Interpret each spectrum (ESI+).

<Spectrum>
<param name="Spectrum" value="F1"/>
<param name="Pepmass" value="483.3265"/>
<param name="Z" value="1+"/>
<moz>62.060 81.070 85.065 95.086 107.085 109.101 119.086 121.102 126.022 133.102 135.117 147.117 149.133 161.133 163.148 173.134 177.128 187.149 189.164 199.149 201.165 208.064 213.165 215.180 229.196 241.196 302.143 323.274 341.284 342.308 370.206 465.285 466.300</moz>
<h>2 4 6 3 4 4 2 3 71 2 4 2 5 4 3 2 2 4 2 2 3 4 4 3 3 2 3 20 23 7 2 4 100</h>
<label>"" "" "C5H9O+" "" "C8H11+" "" "" "" "C2H8NO3S+" "" "C10H15+" "" "C11H17+" "" "" "" "" "" "" "" "" "C7H14NO4S+" "C16H21+" "" "" "" "" "C24H35+" "C24H37O+" "" "" "" "C26H44NO4S+ (NH3 lost)"</label>
</Spectrum>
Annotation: C26H47N2O4S+; most likely C26H46N2O4S as [M+H]+. No structure assigned. Likely class: Steroids and steroid derivatives. (p = 0.89). tR 5.8 min. CE 30.
Structure candidates for C26H46N2O4S [M+H]+, most likely first: CC(CCC(=O)NCCS(=O)(=O)O)C1CCC2C3CCC4CC(N)CCC4(C)C3CCC12C (in silico): 0.13; none of these: 0.87

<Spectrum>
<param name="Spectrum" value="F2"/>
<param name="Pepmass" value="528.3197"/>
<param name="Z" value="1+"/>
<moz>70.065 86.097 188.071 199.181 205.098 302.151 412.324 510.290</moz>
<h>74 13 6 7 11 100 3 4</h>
<label>"C4H8N+" "C5H12N+" "C11H10NO2+" "C11H23N2O+" "C11H13N2O2+" "C16H20N3O3+" "" ""</label>
</Spectrum>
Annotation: C28H42N5O5+; most likely C28H41N5O5 as [M+H]+. No structure assigned. (p = 0.99). tR 5.8 min. CE 30.
Structure candidates for C28H41N5O5 [M+H]+, most likely first: CCC(C)C(NC(=O)C(N)CC(C)C)C(=O)N1CCCC1C(=O)NC(Cc1c[nH]c2ccccc12)C(=O)O (in silico): 0.07; CCC(C)C(N)C(=O)NC(C(=O)N1CCCC1C(=O)NC(Cc1c[nH]c2ccccc12)C(=O)O)C(C)CC (in silico): 0.04; none of these: 0.89

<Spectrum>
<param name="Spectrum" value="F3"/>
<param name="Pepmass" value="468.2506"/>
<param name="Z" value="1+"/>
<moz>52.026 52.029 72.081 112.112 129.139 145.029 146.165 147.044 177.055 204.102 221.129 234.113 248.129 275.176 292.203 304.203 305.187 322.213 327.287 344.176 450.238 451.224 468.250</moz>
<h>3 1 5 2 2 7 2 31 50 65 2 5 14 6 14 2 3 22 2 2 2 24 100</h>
<label>"" "" "C4H10N+" "" "" "C9H5O2+" "" "C9H7O2+" "C10H9O3+" "C12H14NO2+" "" "C13H16NO3+" "C14H18NO3+" "C16H23N2O2+" "C16H26N3O2+" "" "C17H25N2O3+" "C17H28N3O3+" "" "" "" "C26H31N2O5+ (NH3 lost)" "precursor"</label>
</Spectrum>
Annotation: Ion formula C26H34N3O5+; adduct and structure open. Likely class: Cinnamic acids and derivatives. (p = 1.00). tR 5.9 min. CE 30.

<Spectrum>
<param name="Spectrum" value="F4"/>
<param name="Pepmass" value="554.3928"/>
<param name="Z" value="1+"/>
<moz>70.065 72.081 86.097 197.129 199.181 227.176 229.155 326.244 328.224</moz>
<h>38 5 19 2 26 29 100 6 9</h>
<label>"C4H8N+" "C4H10N+" "C5H12N+" "" "C11H23N2O+" "C12H23N2O2+" "C11H21N2O3+" "C17H32N3O3+" "C16H30N3O4+"</label>
</Spectrum>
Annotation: C28H52N5O6+; most likely C28H51N5O6 as [M+H]+. No structure assigned. Likely class: Polypeptides. (p = 0.97). tR 5.9 min. CE 30.

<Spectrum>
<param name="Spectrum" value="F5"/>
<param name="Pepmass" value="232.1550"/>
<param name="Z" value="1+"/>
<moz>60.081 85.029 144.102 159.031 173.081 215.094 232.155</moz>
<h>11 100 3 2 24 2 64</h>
<label>"C3H10N+" "C4H5O2+" "C7H14NO2+ (C4H8O2 lost)" "" "C8H13O4+ (C3H9N lost)" "" "precursor"</label>
</Spectrum>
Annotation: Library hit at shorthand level: CAR 4:0 | C11H22NO4 | [M]+. tR 5.9 min. CE 30.

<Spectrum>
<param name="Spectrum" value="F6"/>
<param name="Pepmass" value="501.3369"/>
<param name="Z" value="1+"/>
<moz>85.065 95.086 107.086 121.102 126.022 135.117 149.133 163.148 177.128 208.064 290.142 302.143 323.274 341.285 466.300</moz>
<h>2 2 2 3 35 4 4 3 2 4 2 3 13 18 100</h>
<label>"" "" "" "" "C2H8NO3S+" "C10H15+" "" "" "" "" "" "" "C24H35+" "C24H37O+" "C26H44NO4S+ (H2O + NH3 lost)"</label>
</Spectrum>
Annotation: Taurolithocholic acid, CC(CCC(=O)NCCS(=O)(=O)O)C1CCC2C3CCC4CC(O)CCC4(C)C3CCC12C or a close isomer (C26H45NO5S, [M+NH4]+). (p = 0.95). tR 5.8 min. CE 30.
Structure candidates for C26H45NO5S [M+NH4]+, most likely first: Taurolithocholic acid, CC(CCC(=O)NCCS(=O)(=O)O)C1CCC2C3CCC4CC(O)CCC4(C)C3CCC12C: 0.36; none of these: 0.64

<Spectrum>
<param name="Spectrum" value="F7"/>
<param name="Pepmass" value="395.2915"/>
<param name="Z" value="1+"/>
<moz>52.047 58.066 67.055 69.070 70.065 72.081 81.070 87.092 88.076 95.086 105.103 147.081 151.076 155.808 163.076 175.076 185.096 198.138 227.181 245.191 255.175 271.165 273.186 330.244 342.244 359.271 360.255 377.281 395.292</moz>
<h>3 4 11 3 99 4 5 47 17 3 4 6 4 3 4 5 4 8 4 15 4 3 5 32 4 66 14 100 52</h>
<label>"" "C3H8N+" "C5H7+" "" "C4H8N+" "C4H10N+" "C6H9+" "C4H11N2+" "C4H10NO+" "" "" "C10H11O+" "C9H11O2+" "" "" "C11H11O2+" "" "" "" "C17H25O+" "" "" "" "C21H32NO2+ (CH7NO2 lost)" "C22H32NO2+ (2 H2O + NH3 lost)" "C22H35N2O2+ (2 H2O lost)" "C22H34NO3+ (H2O + NH3 lost)" "C22H37N2O3+ (H2O lost)" "precursor"</label>
</Spectrum>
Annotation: C22H39N2O4+; most likely C22H38N2O4 as [M+H]+. No structure assigned. (p = 0.83). tR 5.9 min. CE 30.

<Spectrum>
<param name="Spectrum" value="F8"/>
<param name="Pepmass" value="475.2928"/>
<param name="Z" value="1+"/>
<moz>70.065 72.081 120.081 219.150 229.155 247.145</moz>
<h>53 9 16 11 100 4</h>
<label>"C4H8N+" "C4H10N+" "C8H10N+" "C13H19N2O+" "C11H21N2O3+" ""</label>
</Spectrum>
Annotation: Ion formula C25H39N4O5+; adduct and structure open. (p = 1.00). tR 5.8 min. CE 30.

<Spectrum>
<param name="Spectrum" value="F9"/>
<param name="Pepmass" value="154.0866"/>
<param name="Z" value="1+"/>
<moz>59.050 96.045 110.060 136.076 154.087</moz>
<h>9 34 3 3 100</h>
<label>"C3H7O+ (C5H5NO lost)" "C5H6NO+ (C3H6O lost)" "C6H8NO+ (C2H4O lost)" "C8H10NO+ (H2O lost)" "precursor"</label>
</Spectrum>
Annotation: Ion formula C8H12NO2+; adduct and structure open. (p = 1.00). tR 5.8 min. CE 30.

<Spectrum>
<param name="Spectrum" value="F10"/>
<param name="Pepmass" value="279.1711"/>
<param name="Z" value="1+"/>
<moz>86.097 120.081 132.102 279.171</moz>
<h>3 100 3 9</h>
<label>"" "C8H10N+" "" "precursor"</label>
</Spectrum>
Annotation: Ion formula C15H23N2O3+; adduct and structure open. (p = 1.00). tR 5.8 min. CE 30.

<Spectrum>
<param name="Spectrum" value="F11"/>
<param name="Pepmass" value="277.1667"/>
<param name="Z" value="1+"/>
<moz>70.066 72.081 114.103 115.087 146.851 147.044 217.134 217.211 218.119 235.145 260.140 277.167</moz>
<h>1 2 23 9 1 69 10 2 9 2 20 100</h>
<label>"" "C4H10N+" "C5H12N3+" "C5H11N2O+" "" "C9H7O2+" "C13H17N2O+ (CH4N2O lost)" "" "C13H16NO2+ (CH5N3 lost)" "C13H19N2O2+ (CH2N2 lost)" "C14H18N3O2+ (NH3 lost)" "precursor"</label>
</Spectrum>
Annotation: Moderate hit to Coumaroyl agmatine, NC(N)=NCCCCNC(=O)C=Cc1ccc(O)cc1; C14H20N4O2 as [M+H]+. The formula is firmer than the structure. tR 5.9 min. CE 30.

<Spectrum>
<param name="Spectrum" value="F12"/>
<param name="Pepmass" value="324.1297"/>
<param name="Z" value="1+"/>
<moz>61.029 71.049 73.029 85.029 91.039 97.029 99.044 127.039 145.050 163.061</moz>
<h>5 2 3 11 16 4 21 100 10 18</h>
<label>"C2H5O2+" "" "" "C4H5O2+" "C3H7O3+" "C5H5O2+" "C5H7O2+" "C6H7O3+" "C6H9O4+" "C6H11O5+"</label>
</Spectrum>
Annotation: C12H22NO9+; most likely C12H18O9 as [M+NH4]+. No structure assigned. (p = 0.97). tR 5.8 min. CE 30.

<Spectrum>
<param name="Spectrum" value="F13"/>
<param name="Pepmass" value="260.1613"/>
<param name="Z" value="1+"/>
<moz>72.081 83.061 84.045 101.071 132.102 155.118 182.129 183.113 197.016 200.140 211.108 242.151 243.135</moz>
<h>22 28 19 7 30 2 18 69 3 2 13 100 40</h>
<label>"C4H10N+" "C4H7N2+" "C4H6NO+" "C4H9N2O+" "C6H14NO2+" "" "C9H16N3O+ (C2H6O3 lost)" "C9H15N2O2+ (C2H7NO2 lost)" "" "" "C10H15N2O3+ (CH7NO lost)" "C11H20N3O3+ (H2O lost)" "C11H19N2O4+ (NH3 lost)"</label>
</Spectrum>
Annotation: C11H22N3O4+; most likely C11H21N3O4 as [M+H]+. No structure assigned. Likely class: Carboxylic acids and derivatives. (p = 0.99). tR 5.9 min. CE 30.
Structure candidates for C11H21N3O4 [M+H]+, most likely first: COC(=O)C(NC(=O)C(N)CCC(N)=O)C(C)C (in silico): 0.12; none of these: 0.88

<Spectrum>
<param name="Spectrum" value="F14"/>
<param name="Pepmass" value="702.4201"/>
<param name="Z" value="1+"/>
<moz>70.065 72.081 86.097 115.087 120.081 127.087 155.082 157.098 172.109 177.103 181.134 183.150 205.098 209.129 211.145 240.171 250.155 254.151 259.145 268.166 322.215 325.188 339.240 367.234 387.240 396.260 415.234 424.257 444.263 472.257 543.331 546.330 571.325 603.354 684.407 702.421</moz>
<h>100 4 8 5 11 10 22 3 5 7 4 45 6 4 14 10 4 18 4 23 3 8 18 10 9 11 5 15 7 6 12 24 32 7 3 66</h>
<label>"C4H8N+" "C4H10N+" "C5H12N+" "C5H11N2O+" "C8H10N+" "C6H11N2O+" "C7H11N2O2+" "" "C7H14N3O2+" "C10H13N2O+" "C10H17N2O+" "C10H19N2O+" "C11H13N2O2+" "" "C11H19N2O2+" "C12H22N3O2+" "C13H20N3O2+" "C12H20N3O3+" "C15H19N2O2+" "C13H22N3O3+" "" "C15H25N4O4+" "C17H31N4O3+" "C17H35O8+" "C21H31N4O3+" "C18H38NO8+" "" "C20H34N5O5+" "" "C24H34N5O5+" "" "C28H44N5O6+" "C29H43N6O6+" "" "" "precursor"</label>
</Spectrum>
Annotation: C35H56N7O8+; most likely C35H55N7O8 as [M+H]+. No structure assigned. Likely class: Polypeptides. (p = 0.97). tR 5.9 min. CE 30.

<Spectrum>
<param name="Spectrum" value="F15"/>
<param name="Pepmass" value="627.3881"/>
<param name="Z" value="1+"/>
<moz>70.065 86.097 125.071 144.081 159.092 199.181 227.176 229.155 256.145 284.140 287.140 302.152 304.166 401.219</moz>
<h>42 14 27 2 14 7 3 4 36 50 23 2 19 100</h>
<label>"C4H8N+" "C5H12N+" "C6H9N2O+" "" "C10H11N2+" "C11H23N2O+" "" "" "C15H18N3O+" "C16H18N3O2+" "C16H19N2O3+" "" "C16H22N3O3+" "C21H29N4O4+"</label>
</Spectrum>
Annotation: C33H51N6O6+; most likely C33H50N6O6 as [M+H]+. No structure assigned. Likely class: Polypeptides. (p = 0.98). tR 5.8 min. CE 30.
Structure candidates for C33H50N6O6 [M+H]+, most likely first: CCC(C)C(N)C(=O)NC(C(=O)N1CCCC1C(=O)NC(Cc1c[nH]c2ccccc12)C(=O)NC(C(=O)O)C(C)C)C(C)CC (in silico): 0.08; CCC(C)C(NC(=O)C(N)CC(C)C)C(=O)N1CCCC1C(=O)NC(Cc1c[nH]c2ccccc12)C(=O)NC(C(=O)O)C(C)C (in silico): 0.07; none of these: 0.85

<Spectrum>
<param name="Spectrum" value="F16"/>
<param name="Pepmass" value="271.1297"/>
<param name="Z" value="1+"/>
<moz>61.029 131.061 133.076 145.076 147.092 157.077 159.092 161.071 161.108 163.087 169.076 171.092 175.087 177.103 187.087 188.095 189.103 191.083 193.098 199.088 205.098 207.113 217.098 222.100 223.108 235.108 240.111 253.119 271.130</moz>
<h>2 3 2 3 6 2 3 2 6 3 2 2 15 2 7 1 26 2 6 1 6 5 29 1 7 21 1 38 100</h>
<label>"C2H5O2+" "C8H7N2+" "C8H9N2+" "C9H9N2+" "C9H11N2+" "C10H9N2+" "C10H11N2+" "C9H9N2O+" "C10H13N2+" "C9H11N2O+" "C11H9N2+" "C11H11N2+" "C10H11N2O+ (C2H8O4 lost)" "C10H13N2O+ (C2H6O4 lost)" "C11H11N2O+ (CH8O4 lost)" "" "C11H13N2O+ (CH6O4 lost)" "C10H11N2O2+ (C2H8O3 lost)" "C10H13N2O2+ (C2H6O3 lost)" "" "C11H13N2O2+ (CH6O3 lost)" "C11H15N2O2+ (CH2O2 + H2O lost)" "C12H13N2O2+ (3 H2O lost)" "" "C11H15N2O3+ (CH4O2 lost)" "C12H15N2O3+ (2 H2O lost)" "" "C12H17N2O4+ (H2O lost)" "precursor"</label>
</Spectrum>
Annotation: C12H19N2O5+; most likely C12H18N2O5 as [M+H]+. No structure assigned. Likely class: Diazines. (p = 0.99). tR 5.8 min. CE 30.
Structure candidates for C12H18N2O5 [M+H]+, most likely first: OCC(O)C=Cc1cnc(CC(O)C(O)CO)cn1: 0.27; none of these: 0.73

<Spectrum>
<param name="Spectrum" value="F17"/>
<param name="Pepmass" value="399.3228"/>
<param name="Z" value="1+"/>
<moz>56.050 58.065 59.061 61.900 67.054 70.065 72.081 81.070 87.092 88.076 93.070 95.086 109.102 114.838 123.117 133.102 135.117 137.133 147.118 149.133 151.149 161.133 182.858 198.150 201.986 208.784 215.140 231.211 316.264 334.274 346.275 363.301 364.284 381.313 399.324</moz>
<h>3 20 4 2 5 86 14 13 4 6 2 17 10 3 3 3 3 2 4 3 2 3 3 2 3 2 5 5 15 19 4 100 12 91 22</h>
<label>"" "C3H8N+" "" "" "C5H7+" "C4H8N+" "C4H10N+" "C6H9+" "C4H11N2+" "C4H10NO+" "" "C7H11+" "C8H13+" "" "" "" "" "" "" "" "" "" "" "" "" "" "C10H19N2O3+" "" "C21H34NO+ (CH9NO3 lost)" "" "C22H36NO2+ (2 H2O + NH3 lost)" "C22H39N2O2+ (2 H2O lost)" "" "C22H41N2O3+ (H2O lost)" "precursor"</label>
</Spectrum>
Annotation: C22H43N2O4+; most likely C22H42N2O4 as [M+H]+. No structure assigned. (p = 0.90). tR 5.9 min. CE 30.

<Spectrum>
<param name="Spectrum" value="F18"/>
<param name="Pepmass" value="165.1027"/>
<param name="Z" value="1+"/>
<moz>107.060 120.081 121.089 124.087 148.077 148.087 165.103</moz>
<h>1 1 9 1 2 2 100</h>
<label>"C6H7N2+ (C3H6O lost)" "C8H10N+ (CH3NO lost)" "C8H11N+•" "" "C9H10NO+ (NH3 lost)" "" "precursor"</label>
</Spectrum>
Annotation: Ion formula C9H13N2O+; adduct and structure open. (p = 0.99). tR 5.8 min. CE 30.

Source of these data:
Organism: Homo sapiens
Acquired on: Thermo Q Exactive Plus Orbitrap
Sample metadata: time: time point 11; method: HILIC, positive mode; material: jejunum lumen supernatant; factor: Time point 11
Study: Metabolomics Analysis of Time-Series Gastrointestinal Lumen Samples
